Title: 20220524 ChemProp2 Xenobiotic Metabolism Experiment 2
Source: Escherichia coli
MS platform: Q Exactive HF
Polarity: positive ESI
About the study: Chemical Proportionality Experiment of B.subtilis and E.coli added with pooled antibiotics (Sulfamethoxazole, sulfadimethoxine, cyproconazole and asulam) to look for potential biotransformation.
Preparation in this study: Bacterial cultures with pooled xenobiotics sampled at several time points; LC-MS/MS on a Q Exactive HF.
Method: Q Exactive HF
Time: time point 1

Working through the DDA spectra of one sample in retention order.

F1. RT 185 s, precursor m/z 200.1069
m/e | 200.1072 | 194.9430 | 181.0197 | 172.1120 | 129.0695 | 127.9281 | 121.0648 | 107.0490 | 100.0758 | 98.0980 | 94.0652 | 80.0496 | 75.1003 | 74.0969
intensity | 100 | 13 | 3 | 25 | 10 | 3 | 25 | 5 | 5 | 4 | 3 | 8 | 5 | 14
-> Best ion formula, uncertain: C13H14NO+. (p = 0.51).
Annotated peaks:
- 80.0496 = C5H6N+ (C8H8O lost)
- 94.0652 = C6H8N+ (C7H6O lost)
- 100.0758 = C5H10NO+ (C8H4 lost)
- 107.0490 = C7H7O+ (C6H7N lost)
- 121.0648 = C8H9O+ (C5H5N lost)
- 129.0695 = C10H9+ (C3H5NO lost)
- 172.1120 = C12H14N+ (CO lost)
- 200.1072 = precursor

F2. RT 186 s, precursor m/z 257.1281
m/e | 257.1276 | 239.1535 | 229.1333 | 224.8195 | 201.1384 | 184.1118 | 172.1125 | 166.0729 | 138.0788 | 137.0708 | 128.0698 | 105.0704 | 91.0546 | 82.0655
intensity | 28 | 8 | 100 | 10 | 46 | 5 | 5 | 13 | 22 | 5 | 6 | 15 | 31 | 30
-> Ion formula C15H17N2O2+; adduct and structure open. Class: Carboxylic acids and derivatives. (p = 0.99).
Annotated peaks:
- 82.0655 = C5H8N+ (C10H9NO2 lost)
- 91.0546 = C7H7+ (C8H10N2O2 lost)
- 105.0704 = C8H9+ (C7H8N2O2 lost)
- 128.0698 = C6H10NO2+ (C9H7N lost)
- 137.0708 = C7H9N2O+ (C8H8O lost)
- 138.0788 = C7H10N2O+•
- 166.0729 = C8H10N2O2+•
- 172.1125 = C12H14N+ (C3H3NO2 lost)
- 184.1118 = C13H14N+ (C2H3NO2 lost)
- 201.1384 = C13H17N2+ (C2O2 lost)
- 229.1333 = C14H17N2O+ (CO lost)
- 257.1276 = precursor

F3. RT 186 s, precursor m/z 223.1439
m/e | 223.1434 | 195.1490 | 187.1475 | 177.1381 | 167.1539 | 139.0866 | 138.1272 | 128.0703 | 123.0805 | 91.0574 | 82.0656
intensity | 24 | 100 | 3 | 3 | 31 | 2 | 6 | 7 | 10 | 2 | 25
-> Ion formula C12H19N2O2+; adduct and structure open. Class: Carboxylic acids and derivatives. (p = 1.00).
Annotated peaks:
- 82.0656 = C5H8N+ (C7H11NO2 lost)
- 123.0805 = C8H11O+ (C4H8N2O lost)
- 128.0703 = C6H10NO2+ (C6H9N lost)
- 138.1272 = C9H16N+ (C3H3NO2 lost)
- 167.1539 = C10H19N2+ (C2O2 lost)
- 195.1490 = C11H19N2O+ (CO lost)
- 223.1434 = precursor

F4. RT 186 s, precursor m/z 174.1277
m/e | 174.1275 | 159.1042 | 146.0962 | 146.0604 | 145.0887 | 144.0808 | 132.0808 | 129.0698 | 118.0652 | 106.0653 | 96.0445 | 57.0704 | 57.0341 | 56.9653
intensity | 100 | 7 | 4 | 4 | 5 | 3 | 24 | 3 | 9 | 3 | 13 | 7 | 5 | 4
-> Ion formula C12H16N+; adduct and structure open. (p = 0.98).
Candidates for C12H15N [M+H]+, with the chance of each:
- 0.36 2,2,4-Trimethyl-1,2-dihydroquinoline, CC1=CC(C)(C)Nc2ccccc21
- 0.64 other
Annotated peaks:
- 57.0704 = C4H9+ (C8H7N lost)
- 106.0653 = C7H8N+ (C5H8 lost)
- 118.0652 = C8H8N+ (C4H8 lost)
- 129.0698 = C10H9+ (C2H7N lost)
- 132.0808 = C9H10N+ (C3H6 lost)
- 144.0808 = C10H10N+ (C2H6 lost)
- 145.0887 = C10H11N+•
- 146.0962 = C10H12N+ (C2H4 lost)
- 159.1042 = C11H13N+•
- 174.1275 = precursor

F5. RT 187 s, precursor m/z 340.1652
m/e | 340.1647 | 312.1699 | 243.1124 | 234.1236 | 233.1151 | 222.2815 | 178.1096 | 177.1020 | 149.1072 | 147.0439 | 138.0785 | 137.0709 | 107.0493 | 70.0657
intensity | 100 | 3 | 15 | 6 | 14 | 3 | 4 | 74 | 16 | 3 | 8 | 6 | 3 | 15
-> Ion formula C19H22N3O3+; adduct and structure open. Class: Carboxylic acids and derivatives. (p = 0.96).
Annotated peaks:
- 70.0657 = C4H8N+
- 107.0493 = C7H7O+
- 137.0709 = C7H9N2O+
- 138.0785 = C7H10N2O+•
- 147.0439 = C9H7O2+ (C10H15N3O lost)
- 149.1072 = C9H13N2+ (C10H9NO3 lost)
- 177.1020 = C10H13N2O+ (C9H9NO2 lost)
- 233.1151 = C12H15N3O2+•
- 234.1236 = C12H16N3O2+ (C7H6O lost)
- 243.1124 = C14H15N2O2+ (C5H7NO lost)
- 340.1647 = precursor

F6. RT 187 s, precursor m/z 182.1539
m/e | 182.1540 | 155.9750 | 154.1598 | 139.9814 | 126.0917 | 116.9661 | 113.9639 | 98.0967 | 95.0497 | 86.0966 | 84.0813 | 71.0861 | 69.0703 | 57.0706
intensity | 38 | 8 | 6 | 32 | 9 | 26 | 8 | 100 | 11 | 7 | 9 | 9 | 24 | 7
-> Ion formula C11H20NO+; adduct and structure open. Possibly formed in the source. (p = 0.98).
Annotated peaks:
- 57.0706 = C4H9+ (C7H11NO lost)
- 69.0703 = C5H9+ (C6H11NO lost)
- 71.0861 = C5H11+ (C6H9NO lost)
- 84.0813 = C5H10N+ (C6H10O lost)
- 86.0966 = C5H12N+ (C6H8O lost)
- 95.0497 = C6H7O+ (C5H13N lost)
- 98.0967 = C6H12N+ (C5H8O lost)
- 126.0917 = C7H12NO+ (C4H8 lost)
- 154.1598 = C10H20N+ (CO lost)
- 182.1540 = precursor

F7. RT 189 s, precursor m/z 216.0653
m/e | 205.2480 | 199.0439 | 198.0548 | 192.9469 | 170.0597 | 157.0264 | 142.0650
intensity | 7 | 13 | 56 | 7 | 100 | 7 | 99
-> Ion C12H10NO3+, likely [M+H]+ of C12H9NO3; structure open. (p = 0.96).
Annotated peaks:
- 142.0650 = C10H8N+ (C2H2O3 lost)
- 170.0597 = C11H8NO+ (CH2O2 lost)
- 198.0548 = C12H8NO2+ (H2O lost)

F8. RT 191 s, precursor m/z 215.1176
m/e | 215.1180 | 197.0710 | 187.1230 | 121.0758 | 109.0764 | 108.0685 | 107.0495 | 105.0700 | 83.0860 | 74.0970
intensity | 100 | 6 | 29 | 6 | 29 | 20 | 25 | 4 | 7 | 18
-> Ion C13H15N2O+, likely [M+H]+ of C13H14N2O; structure open. (p = 0.93).
Candidates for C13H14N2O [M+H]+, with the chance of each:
- 0.21 2-[(4-aminoanilino)methyl]phenol, Nc1ccc(NCc2ccccc2O)cc1
- 0.04 4-[(4-aminoanilino)methyl]phenol, Nc1ccc(NCc2ccc(O)cc2)cc1
- 0.75 other
Annotated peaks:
- 83.0860 = C6H11+ (C7H4N2O lost)
- 105.0700 = C8H9+ (C5H6N2O lost)
- 107.0495 = C7H7O+ (C6H8N2 lost)
- 108.0685 = C6H8N2+•
- 109.0764 = C6H9N2+ (C7H6O lost)
- 121.0758 = C7H9N2+ (C6H6O lost)
- 187.1230 = C12H15N2+ (CO lost)
- 215.1180 = precursor

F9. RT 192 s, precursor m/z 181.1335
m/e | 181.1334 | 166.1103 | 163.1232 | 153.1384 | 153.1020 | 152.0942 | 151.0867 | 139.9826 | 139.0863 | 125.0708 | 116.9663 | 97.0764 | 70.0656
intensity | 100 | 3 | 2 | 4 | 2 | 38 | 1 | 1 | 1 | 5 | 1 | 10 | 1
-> Ion formula C10H17N2O+; adduct and structure open. (p = 1.00).
Annotated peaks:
- 97.0764 = C5H9N2+ (C5H8O lost)
- 125.0708 = C6H9N2O+ (C4H8 lost)
- 152.0942 = C8H12N2O+•
- 153.1020 = C8H13N2O+ (C2H4 lost)
- 153.1384 = C9H17N2+ (CO lost)
- 163.1232 = C10H15N2+ (H2O lost)
- 181.1334 = precursor

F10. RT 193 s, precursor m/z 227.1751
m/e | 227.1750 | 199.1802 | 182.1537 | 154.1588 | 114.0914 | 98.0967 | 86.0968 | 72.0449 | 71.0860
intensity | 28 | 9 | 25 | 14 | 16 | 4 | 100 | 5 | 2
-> Ion formula C12H23N2O2+; adduct and structure open. Class: Carboxylic acids and derivatives. (p = 1.00).
Annotated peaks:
- 72.0449 = C3H6NO+ (C9H17NO lost)
- 86.0968 = C5H12N+ (C7H11NO2 lost)
- 114.0914 = C6H12NO+ (C6H11NO lost)
- 154.1588 = C10H20N+ (C2H3NO2 lost)
- 182.1537 = C11H20NO+ (CH3NO lost)
- 199.1802 = C11H23N2O+ (CO lost)
- 227.1750 = precursor

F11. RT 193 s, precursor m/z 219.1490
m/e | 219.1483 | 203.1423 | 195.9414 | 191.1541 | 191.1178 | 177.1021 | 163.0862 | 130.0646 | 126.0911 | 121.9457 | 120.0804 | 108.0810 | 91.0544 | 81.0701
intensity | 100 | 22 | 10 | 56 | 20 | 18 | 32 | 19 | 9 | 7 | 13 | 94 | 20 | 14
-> Ion formula C13H19N2O+; adduct and structure open. (p = 0.99).
Annotated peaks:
- 81.0701 = C6H9+ (C7H10N2O lost)
- 91.0544 = C7H7+ (C6H12N2O lost)
- 108.0810 = C7H10N+ (C6H9NO lost)
- 120.0804 = C8H10N+ (C5H9NO lost)
- 126.0911 = C7H12NO+ (C6H7N lost)
- 130.0646 = C9H8N+ (C4H11NO lost)
- 163.0862 = C9H11N2O+ (C4H8 lost)
- 177.1021 = C10H13N2O+ (C3H6 lost)
- 191.1178 = C11H15N2O+ (C2H4 lost)
- 191.1541 = C12H19N2+ (CO lost)
- 219.1483 = precursor

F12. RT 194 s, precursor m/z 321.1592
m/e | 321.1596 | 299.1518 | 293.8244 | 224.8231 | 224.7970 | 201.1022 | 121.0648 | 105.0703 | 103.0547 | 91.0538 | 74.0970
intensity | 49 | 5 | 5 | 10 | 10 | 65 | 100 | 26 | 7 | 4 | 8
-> Ion formula C20H21N2O2+; adduct and structure open. (p = 1.00).
Annotated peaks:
- 74.0970 = C4H12N+
- 91.0538 = C7H7+
- 103.0547 = C8H7+
- 105.0703 = C8H9+
- 121.0648 = C8H9O+
- 201.1022 = C12H13N2O+ (C8H8O lost)
- 321.1596 = precursor

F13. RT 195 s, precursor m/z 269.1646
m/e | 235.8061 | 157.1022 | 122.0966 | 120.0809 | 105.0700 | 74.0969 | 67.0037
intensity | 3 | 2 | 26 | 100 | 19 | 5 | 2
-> Ion C17H21N2O+, likely [M+H]+ of C17H20N2O; structure open. (p = 0.99).
Candidates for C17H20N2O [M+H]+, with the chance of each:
- 0.14 2-amino-3-phenyl-N-(2-phenylethyl)propanamide, NC(Cc1ccccc1)C(=O)NCCc1ccccc1 (in silico)
- 0.86 other
Annotated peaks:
- 74.0969 = C4H12N+ (C13H9NO lost)
- 105.0700 = C8H9+ (C9H12N2O lost)
- 120.0809 = C8H10N+ (C9H11NO lost)
- 122.0966 = C8H12N+ (C9H9NO lost)

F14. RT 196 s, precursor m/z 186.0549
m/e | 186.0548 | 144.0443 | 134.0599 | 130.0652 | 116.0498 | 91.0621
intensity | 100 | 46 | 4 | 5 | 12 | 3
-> Ion formula C11H8NO2+; adduct and structure open. (p = 1.00).
Annotated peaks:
- 116.0498 = C8H6N+ (C3H2O2 lost)
- 130.0652 = C9H8N+ (C2O2 lost)
- 144.0443 = C9H6NO+ (C2H2O lost)
- 186.0548 = precursor

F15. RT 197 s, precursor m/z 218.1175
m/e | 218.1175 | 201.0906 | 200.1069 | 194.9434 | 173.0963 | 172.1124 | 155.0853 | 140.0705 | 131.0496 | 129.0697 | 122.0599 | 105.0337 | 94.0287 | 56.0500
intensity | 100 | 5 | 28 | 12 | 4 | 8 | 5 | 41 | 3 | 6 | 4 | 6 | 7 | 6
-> Ion C13H16NO2+, likely [M+H]+ of C13H15NO2; structure open. (p = 0.96).
Candidates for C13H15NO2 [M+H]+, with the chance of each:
- 0.35 3-benzoylazepan-2-one, O=C1NCCCCC1C(=O)c1ccccc1
- 0.04 3-phenacylpiperidin-2-one, O=C(CC1CCCNC1=O)c1ccccc1 (in silico)
- 0.61 other
Annotated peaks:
- 56.0500 = C3H6N+ (C10H10O2 lost)
- 94.0287 = C5H4NO+ (C8H12O lost)
- 105.0337 = C7H5O+ (C6H11NO lost)
- 122.0599 = C7H8NO+ (C6H8O lost)
- 129.0697 = C10H9+ (C3H7NO2 lost)
- 131.0496 = C9H7O+ (C4H9NO lost)
- 140.0705 = C7H10NO2+ (C6H6 lost)
- 155.0853 = C12H11+ (CH5NO2 lost)
- 172.1124 = C12H14N+ (CH2O2 lost)
- 173.0963 = C12H13O+ (CH3NO lost)
- 200.1069 = C13H14NO+ (H2O lost)
- 201.0906 = C13H13O2+ (NH3 lost)
- 218.1175 = precursor

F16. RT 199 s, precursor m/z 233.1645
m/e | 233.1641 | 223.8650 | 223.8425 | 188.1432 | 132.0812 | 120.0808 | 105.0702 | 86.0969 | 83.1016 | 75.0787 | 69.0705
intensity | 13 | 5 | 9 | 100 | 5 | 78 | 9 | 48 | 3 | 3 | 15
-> Ion formula C14H21N2O+; adduct and structure open. Class: Carboxylic acids and derivatives. (p = 0.99).
Annotated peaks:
- 69.0705 = C5H9+ (C9H12N2O lost)
- 86.0969 = C5H12N+ (C9H9NO lost)
- 105.0702 = C8H9+ (C6H12N2O lost)
- 120.0808 = C8H10N+ (C6H11NO lost)
- 132.0812 = C9H10N+ (C5H11NO lost)
- 188.1432 = C13H18N+ (CH3NO lost)
- 233.1641 = precursor

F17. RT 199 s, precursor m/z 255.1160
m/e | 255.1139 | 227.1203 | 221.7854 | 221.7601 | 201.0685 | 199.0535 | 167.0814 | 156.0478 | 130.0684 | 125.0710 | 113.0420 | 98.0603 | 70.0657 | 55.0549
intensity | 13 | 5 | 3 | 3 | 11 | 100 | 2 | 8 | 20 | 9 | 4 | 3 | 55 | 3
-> Ion formula C12H19N2O2S+; adduct and structure open. Class: Carboxylic acids and derivatives. (p = 0.99).
Annotated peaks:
- 70.0657 = C4H8N+ (C8H11NO2S lost)
- 113.0420 = C6H9S+ (C6H10N2O2 lost)
- 125.0710 = C6H9N2O+ (C6H10OS lost)
- 130.0684 = C6H12NS+ (C6H7NO2 lost)
- 156.0478 = C7H10NOS+ (C5H9NO lost)
- 199.0535 = C8H11N2O2S+ (C4H8 lost)
- 201.0685 = C8H13N2O2S+ (C4H6 lost)
- 255.1139 = precursor

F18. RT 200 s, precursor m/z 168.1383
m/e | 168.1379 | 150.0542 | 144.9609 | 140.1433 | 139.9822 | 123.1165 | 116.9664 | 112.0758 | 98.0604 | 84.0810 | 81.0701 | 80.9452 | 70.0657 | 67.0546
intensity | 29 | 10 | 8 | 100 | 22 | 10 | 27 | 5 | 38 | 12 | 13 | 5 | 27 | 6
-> Ion formula C10H18NO+; adduct and structure open. (p = 1.00).
Annotated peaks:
- 67.0546 = C5H7+ (C5H11NO lost)
- 70.0657 = C4H8N+ (C6H10O lost)
- 81.0701 = C6H9+ (C4H9NO lost)
- 84.0810 = C5H10N+ (C5H8O lost)
- 98.0604 = C5H8NO+ (C5H10 lost)
- 112.0758 = C6H10NO+ (C4H8 lost)
- 123.1165 = C9H15+ (CH3NO lost)
- 140.1433 = C9H18N+ (CO lost)
- 168.1379 = precursor

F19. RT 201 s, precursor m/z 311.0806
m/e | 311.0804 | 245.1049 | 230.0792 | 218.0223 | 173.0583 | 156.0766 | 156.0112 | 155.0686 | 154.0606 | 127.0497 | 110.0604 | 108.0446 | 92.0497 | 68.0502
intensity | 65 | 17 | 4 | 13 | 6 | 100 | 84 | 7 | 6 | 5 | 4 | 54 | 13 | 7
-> Level 2: Sulfadimethoxine | C12H14N4O4S | [M+H]+ | O=S(=O)(Nc1cc(OC)nc(OC)n1)c1ccc(N)cc1 Ambiguous: Sulfadoxine (COc1ncnc(NS(=O)(=O)c2ccc(N)cc2)c1OC) fits too. Class: Benzene and substituted derivatives.
Annotated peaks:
- 92.0497 = C6H6N+
- 108.0446 = C6H6NO+
- 110.0604 = C6H8NO+
- 127.0497 = C5H7N2O2+ (C7H8N2O2S lost)
- 154.0606 = C6H8N3O2+ (C6H7NO2S lost)
- 156.0112 = C6H6NO2S+ (C6H9N3O2 lost)
- 156.0766 = C6H10N3O2+ (C6H5NO2S lost)
- 218.0223 = C6H8N3O4S+ (C6H7N lost)
- 311.0804 = precursor

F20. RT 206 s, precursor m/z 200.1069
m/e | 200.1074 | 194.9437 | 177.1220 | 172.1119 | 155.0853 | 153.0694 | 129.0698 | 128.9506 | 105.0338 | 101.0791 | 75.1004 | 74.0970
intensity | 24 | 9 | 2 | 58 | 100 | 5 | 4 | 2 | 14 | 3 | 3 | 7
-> Ion formula C13H14NO+; adduct and structure open. (p = 0.99).
Annotated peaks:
- 105.0338 = C7H5O+ (C6H9N lost)
- 129.0698 = C10H9+ (C3H5NO lost)
- 153.0694 = C12H9+ (CH5NO lost)
- 155.0853 = C12H11+ (CH3NO lost)
- 172.1119 = C12H14N+ (CO lost)
- 200.1074 = precursor

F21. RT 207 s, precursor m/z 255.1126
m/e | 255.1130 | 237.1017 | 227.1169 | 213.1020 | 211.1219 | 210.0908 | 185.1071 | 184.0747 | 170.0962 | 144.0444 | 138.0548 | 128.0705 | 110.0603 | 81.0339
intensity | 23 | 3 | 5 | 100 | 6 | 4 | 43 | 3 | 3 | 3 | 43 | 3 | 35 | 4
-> Ion formula C15H15N2O2+; adduct and structure open. (p = 0.99).
Candidates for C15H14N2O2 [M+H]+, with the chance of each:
- 0.25 3-[2-(1H-indol-3-yl)-2-oxoethylidene]piperidin-2-one, O=C1NCCCC1=CC(=O)c1c[nH]c2ccccc12
- 0.75 other
Annotated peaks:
- 81.0339 = C5H5O+ (C10H10N2O lost)
- 110.0603 = C6H8NO+ (C9H7NO lost)
- 138.0548 = C7H8NO2+ (C8H7N lost)
- 185.1071 = C12H13N2+ (C3H2O2 lost)
- 210.0908 = C14H12NO+ (CH3NO lost)
- 213.1020 = C13H13N2O+ (C2H2O lost)
- 255.1130 = precursor

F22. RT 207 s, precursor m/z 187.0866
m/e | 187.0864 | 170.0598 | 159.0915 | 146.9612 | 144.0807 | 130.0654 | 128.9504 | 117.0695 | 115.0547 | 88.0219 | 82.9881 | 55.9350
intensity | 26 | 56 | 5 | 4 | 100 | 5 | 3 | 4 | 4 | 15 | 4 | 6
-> Ion C11H11N2O+, likely [M+H]+ of C11H10N2O; structure open. (p = 0.92).
Candidates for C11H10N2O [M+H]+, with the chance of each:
- 0.22 3,9-dihydro-2H-pyrido[3,4-b]indol-1-ol, OC1=c2[nH]c3ccccc3c2=CCN1
- 0.03 1,2,4,9-tetrahydropyrido[3,4-b]indol-3-one, O=C1Cc2c([nH]c3ccccc23)CN1
- 0.75 other
Annotated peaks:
- 115.0547 = C9H7+ (C2H4N2O lost)
- 117.0695 = C9H9+ (C2H2N2O lost)
- 130.0654 = C9H8N+ (C2H3NO lost)
- 144.0807 = C10H10N+ (HNCO lost)
- 159.0915 = C10H11N2+ (CO lost)
- 170.0598 = C11H8NO+ (NH3 lost)
- 187.0864 = precursor

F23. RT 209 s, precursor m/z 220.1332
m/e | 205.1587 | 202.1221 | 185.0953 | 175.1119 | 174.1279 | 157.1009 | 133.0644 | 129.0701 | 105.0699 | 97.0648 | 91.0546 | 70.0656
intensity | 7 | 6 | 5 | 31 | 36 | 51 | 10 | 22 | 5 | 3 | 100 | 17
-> Ion C13H18NO2+, likely [M+H]+ of C13H17NO2; structure open. (p = 0.91).
Annotated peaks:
- 70.0656 = C4H8N+ (C9H10O2 lost)
- 91.0546 = C7H7+ (C6H11NO2 lost)
- 105.0699 = C8H9+ (C5H9NO2 lost)
- 129.0701 = C10H9+ (C3H9NO2 lost)
- 133.0644 = C9H9O+ (C4H9NO lost)
- 157.1009 = C12H13+ (CH5NO2 lost)
- 174.1279 = C12H16N+ (CH2O2 lost)
- 175.1119 = C12H15O+ (CH3NO lost)
- 185.0953 = C13H13O+ (H2O + NH3 lost)
- 202.1221 = C13H16NO+ (H2O lost)

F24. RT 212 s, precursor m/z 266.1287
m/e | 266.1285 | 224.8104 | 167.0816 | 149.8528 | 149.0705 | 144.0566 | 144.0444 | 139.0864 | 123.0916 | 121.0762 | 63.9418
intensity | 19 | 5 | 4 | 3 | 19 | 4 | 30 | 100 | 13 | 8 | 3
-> Ion C16H16N3O+, likely [M+H]+ of C16H15N3O; structure open. Class: Indoles and derivatives. (p = 0.97).
Annotated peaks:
- 121.0762 = C7H9N2+ (C9H7NO lost)
- 123.0916 = C7H11N2+ (C9H5NO lost)
- 139.0864 = C7H11N2O+ (C9H5N lost)
- 144.0444 = C9H6NO+ (C7H10N2 lost)
- 144.0566 = C8H6N3+ (C8H10O lost)
- 149.0705 = C8H9N2O+ (C8H7N lost)
- 266.1285 = precursor

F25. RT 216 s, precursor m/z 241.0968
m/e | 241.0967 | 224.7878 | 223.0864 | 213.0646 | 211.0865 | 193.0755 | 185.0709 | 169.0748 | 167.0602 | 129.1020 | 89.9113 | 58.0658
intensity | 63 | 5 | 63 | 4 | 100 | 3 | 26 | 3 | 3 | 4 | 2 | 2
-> Ion C14H13N2O2+, likely [M+H]+ of C14H12N2O2; structure open. (p = 1.00).
Candidates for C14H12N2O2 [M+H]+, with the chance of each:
- 0.21 3-hydroxy-1-(9H-pyrido[3,4-b]indol-1-yl)propan-1-one, O=C(CCO)c1nccc2c1[nH]c1ccccc12 (in silico)
- 0.79 other
Annotated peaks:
- 185.0709 = C11H9N2O+ (C3H4O lost)
- 211.0865 = C13H11N2O+ (CH2O lost)
- 223.0864 = C14H11N2O+ (H2O lost)
- 241.0967 = precursor

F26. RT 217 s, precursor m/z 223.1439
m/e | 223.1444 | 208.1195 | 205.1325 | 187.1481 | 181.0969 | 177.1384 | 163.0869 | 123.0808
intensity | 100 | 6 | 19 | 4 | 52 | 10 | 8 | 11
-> Ion formula C12H19N2O2+; adduct and structure open. (p = 0.99).
Annotated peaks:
- 123.0808 = C8H11O+ (C4H8N2O lost)
- 163.0869 = C9H11N2O+ (C3H8O lost)
- 177.1384 = C11H17N2+ (CH2O2 lost)
- 181.0969 = C9H13N2O2+ (C3H6 lost)
- 223.1444 = precursor

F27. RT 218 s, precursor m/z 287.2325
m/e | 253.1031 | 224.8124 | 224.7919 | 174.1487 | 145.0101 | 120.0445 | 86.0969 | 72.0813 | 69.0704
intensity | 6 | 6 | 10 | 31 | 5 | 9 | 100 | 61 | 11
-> Ion C15H31N2O3+, likely [M+H]+ of C15H30N2O3; structure open. Class: Carboxylic acids and derivatives. (p = 0.96).
Annotated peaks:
- 69.0704 = C5H9+
- 72.0813 = C4H10N+
- 86.0969 = C5H12N+
- 120.0445 = C7H6NO+ (C8H25NO2 lost)
- 174.1487 = C9H20NO2+ (C6H11NO lost)

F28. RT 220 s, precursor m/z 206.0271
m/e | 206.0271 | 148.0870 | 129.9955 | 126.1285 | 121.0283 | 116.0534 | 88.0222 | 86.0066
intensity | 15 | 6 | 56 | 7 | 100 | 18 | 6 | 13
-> Ion C10H8NO2S+, likely [M+H]+ of C10H7NO2S; structure open. Class: Organooxygen compounds. (p = 0.98).
Candidates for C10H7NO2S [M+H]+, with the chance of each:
- 0.44 (4-hydroxyphenyl)-(1,3-thiazol-2-yl)methanone, O=C(c1ccc(O)cc1)c1nccs1
- 0.32 (2-hydroxyphenyl)-(1,3-thiazol-2-yl)methanone, O=C(c1nccs1)c1ccccc1O
- 0.24 other
Annotated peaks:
- 86.0066 = C3H4NS+ (C7H4O2 lost)
- 121.0283 = C7H5O2+ (C3H3NS lost)
- 129.9955 = C4H4NO2S+ (C6H4 lost)
- 206.0271 = precursor

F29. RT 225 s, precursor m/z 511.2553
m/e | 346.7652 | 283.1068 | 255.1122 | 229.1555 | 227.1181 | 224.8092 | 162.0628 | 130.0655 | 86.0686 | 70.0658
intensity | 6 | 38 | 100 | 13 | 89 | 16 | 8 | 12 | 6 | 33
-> Ion C27H35N4O6+, likely [M+H]+ of C27H34N4O6; structure open. (p = 0.94).
Annotated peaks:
- 70.0658 = C4H8N+
- 130.0655 = C9H8N+
- 227.1181 = C14H15N2O+
- 229.1555 = C11H21N2O3+
- 255.1122 = C15H15N2O2+

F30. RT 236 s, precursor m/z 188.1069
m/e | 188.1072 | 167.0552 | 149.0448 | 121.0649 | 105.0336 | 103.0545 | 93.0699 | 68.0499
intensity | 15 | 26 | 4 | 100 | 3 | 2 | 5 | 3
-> Ion formula C12H14NO+; adduct and structure open. (p = 0.92).
Annotated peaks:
- 93.0699 = C7H9+ (C5H5NO lost)
- 121.0649 = C8H9O+ (C4H5N lost)
- 188.1072 = precursor

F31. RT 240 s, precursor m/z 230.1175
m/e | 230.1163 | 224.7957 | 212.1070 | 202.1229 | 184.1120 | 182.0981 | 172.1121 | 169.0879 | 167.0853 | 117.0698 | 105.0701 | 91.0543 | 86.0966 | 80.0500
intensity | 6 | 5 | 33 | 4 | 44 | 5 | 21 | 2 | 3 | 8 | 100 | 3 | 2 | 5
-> Ion C14H16NO2+, likely [M+H]+ of C14H15NO2; structure open. (p = 0.99).
Candidates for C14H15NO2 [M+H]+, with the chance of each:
- 0.30 Ganodine, O=Cc1ccc(CO)n1CCc1ccccc1
- 0.06 O=C(CO)c1cccn1CCc1ccccc1 (in silico)
- 0.64 other
Annotated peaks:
- 80.0500 = C5H6N+ (C9H10O2 lost)
- 105.0701 = C8H9+ (C6H7NO2 lost)
- 117.0698 = C9H9+ (C5H7NO2 lost)
- 172.1121 = C12H14N+ (C2H2O2 lost)
- 184.1120 = C13H14N+ (CH2O2 lost)
- 212.1070 = C14H14NO+ (H2O lost)
- 230.1163 = precursor

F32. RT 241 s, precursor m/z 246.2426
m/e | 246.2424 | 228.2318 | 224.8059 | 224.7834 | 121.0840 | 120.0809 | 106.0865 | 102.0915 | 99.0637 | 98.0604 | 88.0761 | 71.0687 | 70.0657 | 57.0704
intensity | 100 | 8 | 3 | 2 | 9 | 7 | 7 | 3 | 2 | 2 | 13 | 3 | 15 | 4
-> Ion formula C14H32NO2+; adduct and structure open. (p = 1.00).
Annotated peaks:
- 57.0704 = C4H9+ (C10H23NO2 lost)
- 228.2318 = C14H30NO+ (H2O lost)
- 246.2424 = precursor

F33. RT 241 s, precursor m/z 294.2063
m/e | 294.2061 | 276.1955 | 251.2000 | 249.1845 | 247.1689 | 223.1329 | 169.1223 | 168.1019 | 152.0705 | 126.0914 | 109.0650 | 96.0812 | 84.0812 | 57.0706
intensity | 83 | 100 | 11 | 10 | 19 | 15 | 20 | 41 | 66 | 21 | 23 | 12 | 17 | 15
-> Ion C17H28NO3+, likely [M+H]+ of C17H27NO3; structure open. Class: Pyrans. (p = 0.92).
Annotated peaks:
- 57.0706 = C4H9+
- 84.0812 = C5H10N+
- 96.0812 = C6H10N+ (C11H18O3 lost)
- 109.0650 = C7H9O+ (C10H19NO2 lost)
- 126.0914 = C7H12NO+ (C10H16O2 lost)
- 152.0705 = C8H10NO2+ (C9H18O lost)
- 168.1019 = C9H14NO2+ (C8H14O lost)
- 169.1223 = C10H17O2+ (C7H11NO lost)
- 223.1329 = C13H19O3+ (C4H9N lost)
- 247.1689 = C16H23O2+ (CH5NO lost)
- 249.1845 = C16H25O2+ (CH3NO lost)
- 251.2000 = C16H27O2+ (HNCO lost)
- 276.1955 = C17H26NO2+ (H2O lost)
- 294.2061 = precursor
